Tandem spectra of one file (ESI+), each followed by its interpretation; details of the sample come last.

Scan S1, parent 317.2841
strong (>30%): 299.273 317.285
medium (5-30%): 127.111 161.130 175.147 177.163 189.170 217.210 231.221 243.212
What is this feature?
The ion is C22H37O+. Confidence 0.91. Elutes at 8.3 min.

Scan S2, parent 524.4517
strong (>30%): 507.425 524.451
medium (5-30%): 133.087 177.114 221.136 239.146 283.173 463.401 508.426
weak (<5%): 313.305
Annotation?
The ion is C28H62NO7+. Class: Organooxygen compounds. Confidence 1.00. Elutes at 8.0 min.

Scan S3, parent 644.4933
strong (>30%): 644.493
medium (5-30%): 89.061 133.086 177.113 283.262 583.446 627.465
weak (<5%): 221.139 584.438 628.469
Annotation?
The ion is C32H70NO11+. Class: Organooxygen compounds. Confidence 0.98. Elutes at 6.6 min.

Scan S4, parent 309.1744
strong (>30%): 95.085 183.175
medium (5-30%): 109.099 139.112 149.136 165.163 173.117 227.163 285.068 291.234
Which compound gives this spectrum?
Ion C14H29O5S+, likely [M+H]+ of C14H28O5S; structure open. Confidence 0.92. Elutes at 5.1 min.
Ranked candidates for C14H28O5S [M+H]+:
  2-dodecanoyloxyethanesulfonic acid, CCCCCCCCCCCC(=O)OCCS(=O)(=O)O 0.43
  none of these 0.57

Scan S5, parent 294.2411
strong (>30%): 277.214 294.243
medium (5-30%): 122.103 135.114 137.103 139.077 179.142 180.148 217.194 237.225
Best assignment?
The ion is C18H32NO2+. Confidence 0.96. Elutes at 6.1 min.

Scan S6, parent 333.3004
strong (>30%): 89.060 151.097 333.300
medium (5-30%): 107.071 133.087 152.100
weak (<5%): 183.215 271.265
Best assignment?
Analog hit: Triethylene Glycol Monododecyl Ether | CCCCCCCCCCCCOCCOCCOCCO | [M+H]+ | delta +14.0157 | +CH2. Formula C19H40O4, [M+H]+. Most simply one more CH2 (methylated form or homolog), position undetermined. The formula is firmer than the structure. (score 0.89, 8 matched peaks). Elutes at 7.1 min.

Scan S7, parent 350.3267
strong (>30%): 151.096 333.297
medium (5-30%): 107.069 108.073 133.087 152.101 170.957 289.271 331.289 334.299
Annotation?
The ion is C19H44NO4+. This ion alone may not settle the call. Confidence 0.93. Elutes at 7.1 min.

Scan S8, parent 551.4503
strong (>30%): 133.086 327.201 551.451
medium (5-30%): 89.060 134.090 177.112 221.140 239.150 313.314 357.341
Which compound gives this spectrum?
Ion C30H63O8+, likely [M+H]+ of C30H62O8; structure open. Class: Organooxygen compounds. Confidence 0.94. Elutes at 8.0 min.
Ranked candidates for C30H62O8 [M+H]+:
  CCCCCCCCCCCCCCCCOCCOCCOCCOCCOCCOCCOCCO 0.30
  none of these 0.70

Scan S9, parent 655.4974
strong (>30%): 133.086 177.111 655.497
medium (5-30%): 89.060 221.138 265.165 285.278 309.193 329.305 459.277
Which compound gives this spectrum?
Ion C34H71O11+, likely [M+H]+ of C34H70O11; structure open. Class: Organooxygen compounds. Confidence 0.95. Elutes at 7.3 min.
Ranked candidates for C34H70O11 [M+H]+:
  CCCCCCCCCCCCCCOCCOCCOCCOCCOCCOCCOCCOCCOCCOCCO 0.47
  none of these 0.53

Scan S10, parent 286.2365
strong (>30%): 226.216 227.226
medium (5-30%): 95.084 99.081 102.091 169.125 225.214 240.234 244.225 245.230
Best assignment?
Ion C16H32NO3+, likely [M+H]+ of C16H31NO3; structure open. Confidence 0.95. Elutes at 6.0 min.

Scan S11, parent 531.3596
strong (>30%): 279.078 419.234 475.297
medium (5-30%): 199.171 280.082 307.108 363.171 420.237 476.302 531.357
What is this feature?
Ion C32H52O4P+, likely [M+H]+ of C32H51O4P; structure open. Confidence 0.94. Elutes at 9.3 min.
Ranked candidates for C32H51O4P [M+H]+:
  CCOP(=O)(Oc1c(C(C)(C)C)cc(C)cc1C(C)(C)C)Oc1c(C(C)(C)C)cc(C)cc1C(C)(C)C (in silico) 0.09
  bis(2,4-ditert-butyl-6-methylphenyl) ethyl phosphate, CCOP(=O)(Oc1c(C)cc(C(C)(C)C)cc1C(C)(C)C)Oc1c(C)cc(C(C)(C)C)cc1C(C)(C)C 0.08
  none of these 0.83

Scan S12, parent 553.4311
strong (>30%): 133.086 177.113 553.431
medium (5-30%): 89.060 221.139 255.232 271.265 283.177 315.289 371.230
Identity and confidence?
Ion C29H61O9+, likely [M+H]+ of C29H60O9; structure open. Class: Organooxygen compounds. Confidence 0.90. Elutes at 7.0 min.
Ranked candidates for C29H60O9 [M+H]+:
  CCCCCCCCCCCCCOCCOCCOCCOCCOCCOCCOCCOCCO 0.30
  CC(C)CCCCCCCCCCOCCOCCOCCOCCOCCOCCOCCOCCO 0.06
  CCC(C)CCCCCCCCCOCCOCCOCCOCCOCCOCCOCCOCCO (in silico) 0.03
  none of these 0.61

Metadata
Source: Homo sapiens
Mass spectrometer: maXis
Preparation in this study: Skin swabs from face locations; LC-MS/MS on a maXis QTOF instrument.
Treatment: Colgate facial cleanser
Material: facial skin swab
Time: day 14, 88 hours after use
Title: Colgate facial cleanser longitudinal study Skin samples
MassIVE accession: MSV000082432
